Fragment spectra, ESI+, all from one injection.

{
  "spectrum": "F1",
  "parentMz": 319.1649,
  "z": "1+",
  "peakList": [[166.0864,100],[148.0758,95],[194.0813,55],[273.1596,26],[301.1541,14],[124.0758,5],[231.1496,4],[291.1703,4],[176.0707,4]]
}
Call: Likely formula C17H22N2O4 ([M+H]+, ion C17H23N2O4+). Estimated probability 0.96. Retention time: 179 s.
Peak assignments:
- m/z 301.1541 C17H21N2O3+ (loss of H2O)
- m/z 291.1703 C16H23N2O3+ (loss of CO)
- m/z 273.1596 C16H21N2O2+ (loss of CH2O2)
- m/z 231.1496 C14H19N2O+ (loss of C3H4O3)
- m/z 194.0813 C10H12NO3+ (loss of C7H11NO)
- m/z 176.0707 C10H10NO2+ (loss of C7H13NO2)
- m/z 166.0864 C9H12NO2+ (loss of C8H11NO2)
- m/z 148.0758 C9H10NO+ (loss of C8H13NO3)
- m/z 124.0758 C7H10NO+ (loss of C10H13NO3)

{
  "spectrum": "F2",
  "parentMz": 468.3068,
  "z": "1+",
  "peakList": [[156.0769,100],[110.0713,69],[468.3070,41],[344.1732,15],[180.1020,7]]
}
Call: Likely formula C24H41N3O6 ([M+H]+, ion C24H42N3O6+). Likely class: Carboxylic acids and derivatives. Estimated probability 0.95. Retention time: 180 s.
Peak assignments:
- m/z 468.3070 C24H42N3O6+ precursor
- m/z 180.1020 C10H14NO2+
- m/z 156.0769 C6H10N3O2+
- m/z 110.0713 C5H8N3+

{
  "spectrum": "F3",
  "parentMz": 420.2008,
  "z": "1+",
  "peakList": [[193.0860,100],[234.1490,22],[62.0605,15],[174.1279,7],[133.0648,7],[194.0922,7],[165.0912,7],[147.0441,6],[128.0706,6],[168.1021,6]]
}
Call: Ion formula C22H30NO7+; adduct and structure open. Estimated probability 1.00. Retention time: 183 s.
Peak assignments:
- m/z 234.1490 C14H20NO2+ (loss of C8H10O5)
- m/z 193.0860 C11H13O3+
- m/z 174.1279 C12H16N+
- m/z 168.1021 C9H14NO2+
- m/z 165.0912 C10H13O2+
- m/z 147.0441 C9H7O2+
- m/z 133.0648 C9H9O+

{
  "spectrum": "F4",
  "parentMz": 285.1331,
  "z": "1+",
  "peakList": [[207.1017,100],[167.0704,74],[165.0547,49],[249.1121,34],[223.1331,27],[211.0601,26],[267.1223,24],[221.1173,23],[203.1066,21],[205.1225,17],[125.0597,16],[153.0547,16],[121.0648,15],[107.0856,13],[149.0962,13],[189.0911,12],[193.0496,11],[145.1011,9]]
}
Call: Likely formula C14H20O6 ([M+H]+, ion C14H21O6+). Estimated probability 0.97. Retention time: 184 s.
Peak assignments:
- m/z 267.1223 C14H19O5+ (loss of H2O)
- m/z 249.1121 C14H17O4+ (loss of 2 H2O)
- m/z 223.1331 C13H19O3+ (loss of CH2O3)
- m/z 221.1173 C13H17O3+ (loss of CH2O2 + H2O)
- m/z 211.0601 C10H11O5+ (loss of C4H10O)
- m/z 207.1017 C12H15O3+ (loss of C2H6O3)
- m/z 205.1225 C13H17O2+ (loss of CH4O4)
- m/z 203.1066 C13H15O2+ (loss of CH6O4)
- m/z 189.0911 C12H13O2+ (loss of C2H8O4)
- m/z 167.0704 C9H11O3+ (loss of C5H10O3)
- m/z 165.0547 C9H9O3+ (loss of C5H12O3)
- m/z 153.0547 C8H9O3+ (loss of C6H12O3)
- m/z 149.0962 C10H13O+ (loss of C4H8O5)
- m/z 145.1011 C11H13+ (loss of C3H8O6)
- m/z 125.0597 C7H9O2+ (loss of C7H12O4)
- m/z 121.0648 C8H9O+ (loss of C6H12O5)
- m/z 107.0856 C8H11+ (loss of C6H10O6)
Possible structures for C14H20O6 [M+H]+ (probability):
- Cc1c(CCCC(C)O)oc(CCC(=O)O)c1C(=O)O, p=0.21
- something else, p=0.79

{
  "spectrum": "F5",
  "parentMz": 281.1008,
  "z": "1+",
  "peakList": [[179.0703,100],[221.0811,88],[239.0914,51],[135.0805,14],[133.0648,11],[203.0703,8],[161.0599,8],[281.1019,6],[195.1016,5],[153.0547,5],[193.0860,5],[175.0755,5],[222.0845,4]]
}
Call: Likely formula C14H16O6 ([M+H]+, ion C14H17O6+). Estimated probability 0.86. Retention time: 185 s.
Peak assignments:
- m/z 281.1019 C14H17O6+ precursor
- m/z 239.0914 C12H15O5+ (loss of C2H2O)
- m/z 221.0811 C12H13O4+ (loss of C2H4O2)
- m/z 203.0703 C12H11O3+ (loss of C2H6O3)
- m/z 195.1016 C11H15O3+ (loss of C3H2O3)
- m/z 193.0860 C11H13O3+ (loss of C3H4O3)
- m/z 179.0703 C10H11O3+ (loss of C4H6O3)
- m/z 175.0755 C11H11O2+ (loss of C3H6O4)
- m/z 161.0599 C10H9O2+ (loss of C4H8O4)
- m/z 153.0547 C8H9O3+ (loss of C6H8O3)
- m/z 135.0805 C9H11O+ (loss of C5H6O5)
- m/z 133.0648 C9H9O+ (loss of C5H8O5)

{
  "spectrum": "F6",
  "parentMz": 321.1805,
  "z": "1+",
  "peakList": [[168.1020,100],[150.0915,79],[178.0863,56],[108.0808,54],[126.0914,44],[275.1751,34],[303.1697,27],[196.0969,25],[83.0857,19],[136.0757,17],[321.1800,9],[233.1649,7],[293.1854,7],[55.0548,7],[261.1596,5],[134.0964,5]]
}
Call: Likely formula C17H24N2O4 ([M+H]+, ion C17H25N2O4+). Estimated probability 0.92. Retention time: 185 s.
Peak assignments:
- m/z 321.1800 C17H25N2O4+ precursor
- m/z 303.1697 C17H23N2O3+ (loss of H2O)
- m/z 293.1854 C16H25N2O3+ (loss of CO)
- m/z 275.1751 C16H23N2O2+ (loss of CH2O2)
- m/z 261.1596 C15H21N2O2+ (loss of C2H4O2)
- m/z 233.1649 C14H21N2O+ (loss of C3H4O3)
- m/z 196.0969 C10H14NO3+ (loss of C7H11NO)
- m/z 178.0863 C10H12NO2+ (loss of C7H13NO2)
- m/z 168.1020 C9H14NO2+ (loss of C8H11NO2)
- m/z 150.0915 C9H12NO+ (loss of C8H13NO3)
- m/z 136.0757 C8H10NO+ (loss of C9H15NO3)
- m/z 134.0964 C9H12N+ (loss of C8H13NO4)
- m/z 126.0914 C7H12NO+ (loss of C10H13NO3)
- m/z 108.0808 C7H10N+
- m/z 83.0857 C6H11+
- m/z 55.0548 C4H7+

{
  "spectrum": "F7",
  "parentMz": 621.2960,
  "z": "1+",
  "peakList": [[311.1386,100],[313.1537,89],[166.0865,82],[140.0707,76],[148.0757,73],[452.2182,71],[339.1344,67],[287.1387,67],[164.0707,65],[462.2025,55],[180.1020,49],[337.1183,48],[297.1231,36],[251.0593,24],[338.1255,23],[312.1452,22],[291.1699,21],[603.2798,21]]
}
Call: Likely formula C33H40N4O8 ([M+H]+, ion C33H41N4O8+). Likely class: Tetrapyrroles and derivatives. Estimated probability 0.97. Retention time: 189 s.
Peak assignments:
- m/z 603.2798 C33H39N4O7+ (loss of H2O)
- m/z 462.2025 C26H28N3O5+ (loss of C7H13NO3)
- m/z 452.2182 C25H30N3O5+ (loss of C8H11NO3)
- m/z 339.1344 C19H19N2O4+
- m/z 338.1255 C16H20NO7+
- m/z 337.1183 C19H17N2O4+
- m/z 313.1537 C18H21N2O3+
- m/z 312.1452 C15H22NO6+
- m/z 311.1386 C18H19N2O3+
- m/z 297.1231 C17H17N2O3+
- m/z 291.1699 C16H23N2O3+
- m/z 287.1387 C16H19N2O3+
- m/z 180.1020 C10H14NO2+
- m/z 166.0865 C9H12NO2+
- m/z 164.0707 C9H10NO2+
- m/z 148.0757 C9H10NO+
- m/z 140.0707 C7H10NO2+

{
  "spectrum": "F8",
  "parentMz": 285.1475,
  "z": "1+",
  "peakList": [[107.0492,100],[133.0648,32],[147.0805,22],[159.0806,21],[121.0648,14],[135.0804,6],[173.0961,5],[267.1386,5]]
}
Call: Ion formula C18H21O3+; adduct and structure open. Estimated probability 1.00. Retention time: 190 s.
Peak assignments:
- m/z 267.1386 C18H19O2+ (loss of H2O)
- m/z 173.0961 C12H13O+ (loss of C6H8O2)
- m/z 159.0806 C11H11O+ (loss of C7H10O2)
- m/z 147.0805 C10H11O+ (loss of C8H10O2)
- m/z 135.0804 C9H11O+ (loss of C9H10O2)
- m/z 133.0648 C9H9O+ (loss of C9H12O2)
- m/z 121.0648 C8H9O+ (loss of C10H12O2)
- m/z 107.0492 C7H7O+ (loss of C11H14O2)
Possible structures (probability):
- Enterodiol, OCC(Cc1cccc(O)c1)C(CO)Cc1cccc(O)c1 as [M+H-H2O]+, p=0.33
- Oc1cccc(CC2COCC2Cc2cccc(O)c2)c1 as [M+H]+, p=0.21
- something else, p=0.46

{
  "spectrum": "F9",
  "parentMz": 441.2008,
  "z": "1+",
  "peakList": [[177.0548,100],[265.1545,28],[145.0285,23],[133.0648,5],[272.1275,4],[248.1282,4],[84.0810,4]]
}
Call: Tentative: Diferuloyl putrescine (C24H28N2O6, [M+H]+), COc1cc(C=CC(=O)NCCCCNC(=O)C=Cc2ccc(O)c(OC)c2)ccc1O, or a close isomer. (Phenols). Retention time: 193 s.
Peak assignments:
- m/z 265.1545 C14H21N2O3+ (loss of C10H8O3)
- m/z 248.1282 C14H18NO3+ (loss of C10H11NO3)
- m/z 177.0548 C10H9O3+
- m/z 145.0285 C9H5O2+

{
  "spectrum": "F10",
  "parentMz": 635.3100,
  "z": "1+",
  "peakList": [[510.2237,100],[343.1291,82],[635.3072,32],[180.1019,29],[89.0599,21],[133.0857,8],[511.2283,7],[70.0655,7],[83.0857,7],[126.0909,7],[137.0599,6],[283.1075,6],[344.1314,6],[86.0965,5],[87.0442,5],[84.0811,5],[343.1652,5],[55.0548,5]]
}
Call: Likely formula C34H42N4O8 ([M+H]+, ion C34H43N4O8+). Likely class: Tetrapyrroles and derivatives. Estimated probability 0.95. Retention time: 193 s.
Peak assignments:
- m/z 635.3072 C34H43N4O8+ precursor
- m/z 510.2237 C27H32N3O7+ (loss of C7H11NO)
- m/z 343.1652 C19H23N2O4+
- m/z 343.1291 C18H19N2O5+
- m/z 283.1075 C16H15N2O3+
- m/z 180.1019 C10H14NO2+
- m/z 137.0599 C8H9O2+
- m/z 126.0909 C7H12NO+
- m/z 87.0442 C4H7O2+
- m/z 86.0965 C5H12N+
- m/z 84.0811 C5H10N+
- m/z 83.0857 C6H11+
- m/z 70.0655 C4H8N+
- m/z 55.0548 C4H7+

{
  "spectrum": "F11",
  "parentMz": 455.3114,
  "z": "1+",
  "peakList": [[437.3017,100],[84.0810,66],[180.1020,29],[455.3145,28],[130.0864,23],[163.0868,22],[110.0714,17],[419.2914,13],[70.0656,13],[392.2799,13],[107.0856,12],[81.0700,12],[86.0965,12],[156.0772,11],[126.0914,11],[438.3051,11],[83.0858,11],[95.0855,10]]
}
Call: Ion formula C24H43N2O6+; adduct and structure open. Estimated probability 0.99. Retention time: 195 s.
Peak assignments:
- m/z 455.3145 C24H43N2O6+ precursor
- m/z 437.3017 C24H41N2O5+ (loss of H2O)
- m/z 419.2914 C24H39N2O4+ (loss of 2 H2O)
- m/z 392.2799 C23H38NO4+ (loss of CH5NO2)
- m/z 180.1020 C10H14NO2+
- m/z 163.0868 C9H11N2O+
- m/z 130.0864 C6H12NO2+
- m/z 126.0914 C7H12NO+
- m/z 107.0856 C8H11+
- m/z 95.0855 C7H11+
- m/z 86.0965 C5H12N+
- m/z 84.0810 C5H10N+
- m/z 83.0858 C6H11+
- m/z 81.0700 C6H9+
- m/z 70.0656 C4H8N+

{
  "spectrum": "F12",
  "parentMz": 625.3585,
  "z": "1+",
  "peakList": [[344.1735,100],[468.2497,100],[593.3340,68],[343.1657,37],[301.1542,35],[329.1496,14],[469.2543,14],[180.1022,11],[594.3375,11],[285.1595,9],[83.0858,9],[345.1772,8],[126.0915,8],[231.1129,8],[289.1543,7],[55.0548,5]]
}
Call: Likely formula C34H48N4O7 ([M+H]+, ion C34H49N4O7+). Likely class: Tetrapyrroles and derivatives. Estimated probability 0.98. Retention time: 196 s.
Peak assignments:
- m/z 593.3340 C33H45N4O6+ (loss of CH4O)
- m/z 468.2497 C26H34N3O5+ (loss of C8H15NO2)
- m/z 343.1657 C19H23N2O4+
- m/z 329.1496 C18H21N2O4+
- m/z 301.1542 C17H21N2O3+
- m/z 289.1543 C16H21N2O3+
- m/z 285.1595 C17H21N2O2+
- m/z 231.1129 C13H15N2O2+
- m/z 180.1022 C10H14NO2+
- m/z 126.0915 C7H12NO+
- m/z 83.0858 C6H11+
- m/z 55.0548 C4H7+

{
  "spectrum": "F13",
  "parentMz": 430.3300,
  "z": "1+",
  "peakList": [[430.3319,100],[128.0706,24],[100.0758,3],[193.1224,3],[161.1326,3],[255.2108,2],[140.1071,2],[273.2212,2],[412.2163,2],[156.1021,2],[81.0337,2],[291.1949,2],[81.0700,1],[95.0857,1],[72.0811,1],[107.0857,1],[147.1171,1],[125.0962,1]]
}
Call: Ion formula C27H44NO3+; adduct and structure open. Estimated probability 1.00. Retention time: 197 s.
Peak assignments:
- m/z 430.3319 C27H44NO3+ precursor
- m/z 291.1949 C18H27O3+ (loss of C9H17N)
- m/z 273.2212 C19H29O+ (loss of C8H15NO2)
- m/z 255.2108 C19H27+ (loss of C8H17NO3)
- m/z 193.1224 C12H17O2+
- m/z 161.1326 C12H17+
- m/z 156.1021 C8H14NO2+
- m/z 147.1171 C11H15+
- m/z 140.1071 C8H14NO+
- m/z 128.0706 C6H10NO2+
- m/z 125.0962 C8H13O+
- m/z 107.0857 C8H11+
- m/z 100.0758 C5H10NO+
- m/z 95.0857 C7H11+
- m/z 81.0700 C6H9+
- m/z 81.0337 C5H5O+
- m/z 72.0811 C4H10N+

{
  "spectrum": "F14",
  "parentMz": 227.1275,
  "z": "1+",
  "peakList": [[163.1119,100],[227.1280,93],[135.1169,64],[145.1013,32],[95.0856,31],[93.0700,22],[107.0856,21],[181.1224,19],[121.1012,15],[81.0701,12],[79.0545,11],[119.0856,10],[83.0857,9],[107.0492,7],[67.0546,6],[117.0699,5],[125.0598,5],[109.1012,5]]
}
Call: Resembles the [M+H]+ spectrum of Dodecanedioic acid (O=C(O)CCCCCCCCCCC(=O)O, m/z 231.1591); the precursor differs by -H4. (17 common, 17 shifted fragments) Ion C12H19O4+, neutral C12H18O4. Probably four fewer hydrogens (two more double bonds or rings); the site is not known. The formula is firmer than the structure. Retention time: 201 s.
Peak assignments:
- m/z 227.1280 C12H19O4+ precursor
- m/z 181.1224 C11H17O2+ (loss of CH2O2)
- m/z 163.1119 C11H15O+ (loss of CH2O2 + H2O)
- m/z 145.1013 C11H13+ (loss of CH6O4)
- m/z 135.1169 C10H15+ (loss of C2H4O4)
- m/z 125.0598 C7H9O2+ (loss of C5H10O2)
- m/z 119.0856 C9H11+ (loss of C3H8O4)
- m/z 117.0699 C9H9+ (loss of C3H10O4)
- m/z 109.1012 C8H13+ (loss of C4H6O4)
- m/z 107.0856 C8H11+ (loss of C4H8O4)
- m/z 107.0492 C7H7O+ (loss of C5H12O3)
- m/z 95.0856 C7H11+ (loss of C5H8O4)
- m/z 93.0700 C7H9+ (loss of C5H10O4)
- m/z 83.0857 C6H11+ (loss of C6H8O4)
- m/z 81.0701 C6H9+ (loss of C6H10O4)
- m/z 79.0545 C6H7+ (loss of C6H12O4)
- m/z 67.0546 C5H7+ (loss of C7H12O4)

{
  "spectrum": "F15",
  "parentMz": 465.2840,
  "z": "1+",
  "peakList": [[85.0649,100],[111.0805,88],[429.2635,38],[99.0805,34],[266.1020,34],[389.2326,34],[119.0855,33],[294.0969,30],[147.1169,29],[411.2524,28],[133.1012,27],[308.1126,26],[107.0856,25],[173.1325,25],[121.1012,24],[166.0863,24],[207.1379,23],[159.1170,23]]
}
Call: Ion formula C26H41O7+; adduct and structure open. Estimated probability 0.99. Retention time: 203 s.
Peak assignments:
- m/z 429.2635 C26H37O5+ (loss of 2 H2O)
- m/z 411.2524 C26H35O4+ (loss of 3 H2O)
- m/z 389.2326 C23H33O5+ (loss of C3H8O2)
- m/z 207.1379 C13H19O2+
- m/z 173.1325 C13H17+
- m/z 159.1170 C12H15+
- m/z 147.1169 C11H15+
- m/z 133.1012 C10H13+
- m/z 119.0855 C9H11+
- m/z 111.0805 C7H11O+
- m/z 107.0856 C8H11+
- m/z 99.0805 C6H11O+
- m/z 85.0649 C5H9O+

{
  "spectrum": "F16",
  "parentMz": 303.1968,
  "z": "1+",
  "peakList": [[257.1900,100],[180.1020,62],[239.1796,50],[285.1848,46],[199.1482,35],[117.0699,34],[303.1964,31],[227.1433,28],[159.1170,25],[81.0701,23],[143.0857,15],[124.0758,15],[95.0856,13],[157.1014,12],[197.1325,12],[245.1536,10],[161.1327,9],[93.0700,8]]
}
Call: Ion formula C19H27O3+; adduct and structure open. Estimated probability 1.00. Retention time: 203 s.
Peak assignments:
- m/z 303.1964 C19H27O3+ precursor
- m/z 285.1848 C19H25O2+ (loss of H2O)
- m/z 257.1900 C18H25O+ (loss of CH2O2)
- m/z 245.1536 C16H21O2+ (loss of C3H6O)
- m/z 239.1796 C18H23+ (loss of CH2O2 + H2O)
- m/z 227.1433 C16H19O+ (loss of C3H8O2)
- m/z 199.1482 C15H19+ (loss of C4H8O3)
- m/z 197.1325 C15H17+ (loss of C4H10O3)
- m/z 161.1327 C12H17+ (loss of C7H10O3)
- m/z 159.1170 C12H15+ (loss of C7H12O3)
- m/z 157.1014 C12H13+ (loss of C7H14O3)
- m/z 143.0857 C11H11+ (loss of C8H16O3)
- m/z 117.0699 C9H9+ (loss of C10H18O3)
- m/z 95.0856 C7H11+
- m/z 93.0700 C7H9+
- m/z 81.0701 C6H9+

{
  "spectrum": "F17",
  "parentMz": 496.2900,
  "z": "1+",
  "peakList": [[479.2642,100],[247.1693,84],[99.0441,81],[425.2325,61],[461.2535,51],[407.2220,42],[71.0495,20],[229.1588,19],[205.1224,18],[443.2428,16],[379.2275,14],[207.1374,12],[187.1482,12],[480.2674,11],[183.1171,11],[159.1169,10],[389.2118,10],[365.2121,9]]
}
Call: Likely formula C26H38O8 ([M+NH4]+, ion C26H42NO8+). Estimated probability 0.98. Retention time: 204 s.
Peak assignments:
- m/z 479.2642 C26H39O8+ (loss of NH3)
- m/z 461.2535 C26H37O7+ (loss of H2O + NH3)
- m/z 443.2428 C26H35O6+ (loss of 2 H2O + NH3)
- m/z 425.2325 C26H33O5+ (loss of H9NO3)
- m/z 407.2220 C26H31O4+ (loss of H11NO4)
- m/z 379.2275 C25H31O3+ (loss of CH11NO5)
- m/z 365.2121 C24H29O3+ (loss of C2H13NO5)
- m/z 247.1693 C16H23O2+
- m/z 229.1588 C16H21O+
- m/z 207.1374 C13H19O2+
- m/z 205.1224 C13H17O2+
- m/z 187.1482 C14H19+
- m/z 183.1171 C14H15+
- m/z 159.1169 C12H15+
- m/z 99.0441 C5H7O2+
- m/z 71.0495 C4H7O+

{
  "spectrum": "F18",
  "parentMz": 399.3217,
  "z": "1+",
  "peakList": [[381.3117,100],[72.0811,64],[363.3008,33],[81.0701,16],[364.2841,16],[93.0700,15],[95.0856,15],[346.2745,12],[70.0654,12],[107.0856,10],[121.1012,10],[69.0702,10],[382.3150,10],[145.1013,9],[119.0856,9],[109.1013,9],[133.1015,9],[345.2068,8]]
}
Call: Likely formula C22H42N2O4 ([M+H]+, ion C22H43N2O4+). Estimated probability 0.87. Retention time: 206 s.
Peak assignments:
- m/z 381.3117 C22H41N2O3+ (loss of H2O)
- m/z 364.2841 C22H38NO3+ (loss of H2O + NH3)
- m/z 363.3008 C22H39N2O2+ (loss of 2 H2O)
- m/z 346.2745 C22H36NO2+ (loss of 2 H2O + NH3)
- m/z 145.1013 C11H13+
- m/z 133.1015 C10H13+
- m/z 119.0856 C9H11+
- m/z 109.1013 C8H13+
- m/z 107.0856 C8H11+
- m/z 95.0856 C7H11+
- m/z 93.0700 C7H9+
- m/z 81.0701 C6H9+
- m/z 72.0811 C4H10N+
- m/z 70.0654 C4H8N+
- m/z 69.0702 C5H9+

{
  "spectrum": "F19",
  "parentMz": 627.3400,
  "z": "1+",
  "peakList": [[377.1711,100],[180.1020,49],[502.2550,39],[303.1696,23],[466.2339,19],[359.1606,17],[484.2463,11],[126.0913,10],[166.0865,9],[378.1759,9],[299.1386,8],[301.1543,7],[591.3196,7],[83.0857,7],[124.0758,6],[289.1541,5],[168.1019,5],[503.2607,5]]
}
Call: Likely formula C33H46N4O8 ([M+H]+, ion C33H47N4O8+). Likely class: Tetrapyrroles and derivatives. Estimated probability 0.96. Retention time: 206 s.
Peak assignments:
- m/z 591.3196 C33H43N4O6+ (loss of 2 H2O)
- m/z 502.2550 C26H36N3O7+ (loss of C7H11NO)
- m/z 466.2339 C26H32N3O5+ (loss of C7H15NO3)
- m/z 377.1711 C19H25N2O6+
- m/z 359.1606 C19H23N2O5+
- m/z 303.1696 C17H23N2O3+
- m/z 301.1543 C17H21N2O3+
- m/z 299.1386 C17H19N2O3+
- m/z 289.1541 C16H21N2O3+
- m/z 180.1020 C10H14NO2+
- m/z 168.1019 C9H14NO2+
- m/z 166.0865 C9H12NO2+
- m/z 126.0913 C7H12NO+
- m/z 124.0758 C7H10NO+
- m/z 83.0857 C6H11+

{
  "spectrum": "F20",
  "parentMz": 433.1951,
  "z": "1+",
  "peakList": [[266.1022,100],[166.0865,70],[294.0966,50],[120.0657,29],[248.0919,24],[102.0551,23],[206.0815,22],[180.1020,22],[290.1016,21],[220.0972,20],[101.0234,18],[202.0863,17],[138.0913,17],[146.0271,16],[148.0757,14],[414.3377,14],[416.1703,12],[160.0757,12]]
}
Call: Ion formula C22H29N2O7+; adduct and structure open. Estimated probability 0.98. Retention time: 207 s.
Peak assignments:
- m/z 416.1703 C22H26NO7+ (loss of NH3)
- m/z 294.0966 C14H16NO6+ (loss of C8H13NO)
- m/z 290.1016 C15H16NO5+ (loss of C7H13NO2)
- m/z 266.1022 C13H16NO5+ (loss of C9H13NO2)
- m/z 248.0919 C13H14NO4+ (loss of C9H15NO3)
- m/z 220.0972 C12H14NO3+
- m/z 206.0815 C11H12NO3+
- m/z 202.0863 C12H12NO2+
- m/z 180.1020 C10H14NO2+
- m/z 166.0865 C9H12NO2+
- m/z 160.0757 C10H10NO+
- m/z 148.0757 C9H10NO+
- m/z 138.0913 C8H12NO+
- m/z 120.0657 C4H10NO3+
- m/z 102.0551 C4H8NO2+
- m/z 101.0234 C4H5O3+

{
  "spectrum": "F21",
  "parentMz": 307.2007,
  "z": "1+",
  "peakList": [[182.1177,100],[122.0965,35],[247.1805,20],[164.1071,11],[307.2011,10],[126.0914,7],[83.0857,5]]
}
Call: Ion formula probably C17H27N2O3+. Estimated probability 0.51. Retention time: 210 s.
Peak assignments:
- m/z 307.2011 C17H27N2O3+ precursor
- m/z 247.1805 C15H23N2O+ (loss of C2H4O2)
- m/z 182.1177 C10H16NO2+ (loss of C7H11NO)
- m/z 164.1071 C10H14NO+ (loss of C7H13NO2)
- m/z 126.0914 C7H12NO+ (loss of C10H15NO2)
- m/z 122.0965 C8H12N+ (loss of C9H15NO3)
- m/z 83.0857 C6H11+

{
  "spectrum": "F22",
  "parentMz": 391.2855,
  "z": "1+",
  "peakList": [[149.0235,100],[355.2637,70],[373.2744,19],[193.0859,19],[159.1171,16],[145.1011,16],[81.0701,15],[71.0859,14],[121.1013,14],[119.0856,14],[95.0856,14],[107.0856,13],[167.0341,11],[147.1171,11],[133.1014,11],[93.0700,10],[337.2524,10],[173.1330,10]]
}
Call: Ion formula C24H39O4+; adduct and structure open. Estimated probability 1.00. Retention time: 210 s.
Peak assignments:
- m/z 373.2744 C24H37O3+ (loss of H2O)
- m/z 355.2637 C24H35O2+ (loss of 2 H2O)
- m/z 337.2524 C24H33O+ (loss of 3 H2O)
- m/z 193.0859 C11H13O3+ (loss of C13H26O)
- m/z 173.1330 C13H17+
- m/z 167.0341 C8H7O4+
- m/z 159.1171 C12H15+
- m/z 149.0235 C8H5O3+
- m/z 147.1171 C11H15+
- m/z 145.1011 C11H13+
- m/z 133.1014 C10H13+
- m/z 119.0856 C9H11+
- m/z 107.0856 C8H11+
- m/z 95.0856 C7H11+
- m/z 93.0700 C7H9+
- m/z 81.0701 C6H9+
- m/z 71.0859 C5H11+

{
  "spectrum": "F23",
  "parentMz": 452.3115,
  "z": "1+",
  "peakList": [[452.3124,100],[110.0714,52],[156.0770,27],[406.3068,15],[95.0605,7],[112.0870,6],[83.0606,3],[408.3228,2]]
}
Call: Likely formula C24H41N3O5 ([M+H]+, ion C24H42N3O5+). Likely class: Carboxylic acids and derivatives. Estimated probability 0.92. Retention time: 211 s.
Peak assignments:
- m/z 452.3124 C24H42N3O5+ precursor
- m/z 408.3228 C23H42N3O3+ (loss of CO2)
- m/z 406.3068 C23H40N3O3+ (loss of CH2O2)
- m/z 156.0770 C6H10N3O2+
- m/z 112.0870 C5H10N3+
- m/z 110.0714 C5H8N3+
- m/z 95.0605 C5H7N2+
- m/z 83.0606 C4H7N2+
Possible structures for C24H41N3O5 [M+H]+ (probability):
- O=C(O)CCCCCCCCCCCCCCCCC(=O)NC(Cc1cnc[nH]1)C(=O)O (in silico), p=0.09
- O=C(CCCCCCCC1OC1CCCCCCCCO)NC(Cc1cnc[nH]1)C(=O)O (in silico), p=0.05
- something else, p=0.86

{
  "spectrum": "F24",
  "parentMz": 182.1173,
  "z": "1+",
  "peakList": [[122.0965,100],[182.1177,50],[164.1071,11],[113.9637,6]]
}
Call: Ion formula C10H16NO2+; adduct and structure open. Estimated probability 1.00. Co-elutes with F21, which gives this ion as a fragment: possibly formed in the source. Retention time: 211 s.
Peak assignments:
- m/z 182.1177 C10H16NO2+ precursor
- m/z 164.1071 C10H14NO+ (loss of H2O)
- m/z 122.0965 C8H12N+ (loss of C2H4O2)

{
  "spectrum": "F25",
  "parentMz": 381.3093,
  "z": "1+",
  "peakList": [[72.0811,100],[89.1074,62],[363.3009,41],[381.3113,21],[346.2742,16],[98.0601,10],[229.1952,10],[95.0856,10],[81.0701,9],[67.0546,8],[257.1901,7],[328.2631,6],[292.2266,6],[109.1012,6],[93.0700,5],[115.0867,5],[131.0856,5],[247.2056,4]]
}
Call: Likely formula C22H40N2O3 ([M+H]+, ion C22H41N2O3+). Estimated probability 0.82. Retention time: 212 s.
Peak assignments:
- m/z 381.3113 C22H41N2O3+ precursor
- m/z 363.3009 C22H39N2O2+ (loss of H2O)
- m/z 346.2742 C22H36NO2+ (loss of H2O + NH3)
- m/z 328.2631 C22H34NO+ (loss of 2 H2O + NH3)
- m/z 292.2266 C18H30NO2+ (loss of C4H11NO)
- m/z 247.2056 C17H27O+ (loss of C5H14N2O2)
- m/z 131.0856 C10H11+
- m/z 115.0867 C5H11N2O+
- m/z 109.1012 C8H13+
- m/z 98.0601 C5H8NO+
- m/z 95.0856 C7H11+
- m/z 93.0700 C7H9+
- m/z 89.1074 C4H13N2+
- m/z 81.0701 C6H9+
- m/z 72.0811 C4H10N+
- m/z 67.0546 C5H7+
Possible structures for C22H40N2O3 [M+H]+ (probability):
- CCCCCC(O)C=CC1CCC(=O)C1CCCCC(=O)NCCCCN (in silico), p=0.11
- something else, p=0.89

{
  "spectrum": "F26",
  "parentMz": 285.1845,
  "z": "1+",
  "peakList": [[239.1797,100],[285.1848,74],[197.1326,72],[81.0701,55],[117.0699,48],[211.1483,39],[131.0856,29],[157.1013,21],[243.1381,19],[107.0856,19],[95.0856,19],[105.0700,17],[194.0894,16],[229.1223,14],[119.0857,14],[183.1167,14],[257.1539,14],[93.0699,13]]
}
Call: Ion formula C19H25O2+; adduct and structure open. Estimated probability 1.00. Retention time: 212 s.
Peak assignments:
- m/z 285.1848 C19H25O2+ precursor
- m/z 257.1539 C17H21O2+ (loss of C2H4)
- m/z 243.1381 C16H19O2+ (loss of C3H6)
- m/z 239.1797 C18H23+ (loss of CH2O2)
- m/z 229.1223 C15H17O2+ (loss of C4H8)
- m/z 211.1483 C16H19+ (loss of C3H6O2)
- m/z 197.1326 C15H17+ (loss of C4H8O2)
- m/z 183.1167 C14H15+ (loss of C5H10O2)
- m/z 157.1013 C12H13+ (loss of C7H12O2)
- m/z 131.0856 C10H11+ (loss of C9H14O2)
- m/z 119.0857 C9H11+ (loss of C10H14O2)
- m/z 117.0699 C9H9+ (loss of C10H16O2)
- m/z 107.0856 C8H11+ (loss of C11H14O2)
- m/z 105.0700 C8H9+ (loss of C11H16O2)
- m/z 95.0856 C7H11+ (loss of C12H14O2)
- m/z 93.0699 C7H9+ (loss of C12H16O2)
- m/z 81.0701 C6H9+

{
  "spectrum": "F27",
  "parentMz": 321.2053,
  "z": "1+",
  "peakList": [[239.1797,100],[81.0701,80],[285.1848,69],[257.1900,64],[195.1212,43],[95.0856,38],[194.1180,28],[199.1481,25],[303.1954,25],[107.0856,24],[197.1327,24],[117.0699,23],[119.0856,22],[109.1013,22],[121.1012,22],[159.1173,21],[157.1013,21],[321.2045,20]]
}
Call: Likely formula C19H28O4 ([M+H]+, ion C19H29O4+). Estimated probability 0.92. Retention time: 213 s.
Peak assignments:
- m/z 321.2045 C19H29O4+ precursor
- m/z 303.1954 C19H27O3+ (loss of H2O)
- m/z 285.1848 C19H25O2+ (loss of 2 H2O)
- m/z 257.1900 C18H25O+ (loss of CH2O2 + H2O)
- m/z 239.1797 C18H23+ (loss of CH6O4)
- m/z 199.1481 C15H19+ (loss of C4H10O4)
- m/z 159.1173 C12H15+ (loss of C7H14O4)
- m/z 157.1013 C12H13+ (loss of C7H16O4)
- m/z 119.0856 C9H11+
- m/z 117.0699 C9H9+
- m/z 109.1013 C8H13+
- m/z 107.0856 C8H11+
- m/z 95.0856 C7H11+
- m/z 81.0701 C6H9+
Possible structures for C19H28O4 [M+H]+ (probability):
- CC12CCC(O)C3(C)C(=O)OC(C(O)C45CCC(CCC14)C5)C23, p=0.28
- Atractyligenin, C=C1C2CCC3C4(C)CC(O)CC(C(=O)O)C4CCC3(C2)C1O, p=0.22
- 3-HYDROXY-4-(SUCCIN-2-YL)-CARYOLANE delta-LACTONE, CC12CCC3C(CC3(C)C)C3(C1)OC(=O)CC(C(=O)O)C3CC2, p=0.06
- something else, p=0.44

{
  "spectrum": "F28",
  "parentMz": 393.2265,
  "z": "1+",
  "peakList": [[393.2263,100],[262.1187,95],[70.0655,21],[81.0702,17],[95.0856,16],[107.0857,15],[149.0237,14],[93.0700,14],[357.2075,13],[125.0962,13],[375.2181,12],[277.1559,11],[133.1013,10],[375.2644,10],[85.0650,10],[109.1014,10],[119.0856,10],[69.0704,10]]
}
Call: The ion is best explained as C22H33O6+. Retention time: 215 s.
Peak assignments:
- m/z 393.2263 C22H33O6+ precursor
- m/z 375.2181 C22H31O5+ (loss of H2O)
- m/z 357.2075 C22H29O4+ (loss of 2 H2O)
- m/z 262.1187 C15H18O4+•
- m/z 149.0237 C8H5O3+
- m/z 133.1013 C10H13+
- m/z 125.0962 C8H13O+
- m/z 119.0856 C9H11+
- m/z 109.1014 C8H13+
- m/z 107.0857 C8H11+
- m/z 95.0856 C7H11+
- m/z 93.0700 C7H9+
- m/z 85.0650 C5H9O+
- m/z 81.0702 C6H9+
- m/z 69.0704 C5H9+

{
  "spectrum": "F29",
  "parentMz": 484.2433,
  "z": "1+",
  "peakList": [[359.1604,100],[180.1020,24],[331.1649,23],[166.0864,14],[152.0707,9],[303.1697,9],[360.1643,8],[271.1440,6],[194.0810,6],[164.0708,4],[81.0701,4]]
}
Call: Likely formula C26H33N3O6 ([M+H]+, ion C26H34N3O6+). Likely class: Tetrapyrroles and derivatives. Estimated probability 0.92. Retention time: 216 s.
Peak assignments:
- m/z 359.1604 C19H23N2O5+ (loss of C7H11NO)
- m/z 331.1649 C18H23N2O4+ (loss of C8H11NO2)
- m/z 303.1697 C17H23N2O3+ (loss of C9H11NO3)
- m/z 271.1440 C16H19N2O2+
- m/z 194.0810 C10H12NO3+
- m/z 180.1020 C10H14NO2+
- m/z 166.0864 C9H12NO2+
- m/z 164.0708 C9H10NO2+
- m/z 152.0707 C8H10NO2+
- m/z 81.0701 C6H9+

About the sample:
Source: Homo sapiens
Acquired on: Q Exactive
Extract: ethanol-water (9:1)
Clinical group: healthy
Method: C18 positive ESI, Q Exactive
Material: feces
Study: Amerindians UrbanizationGradient
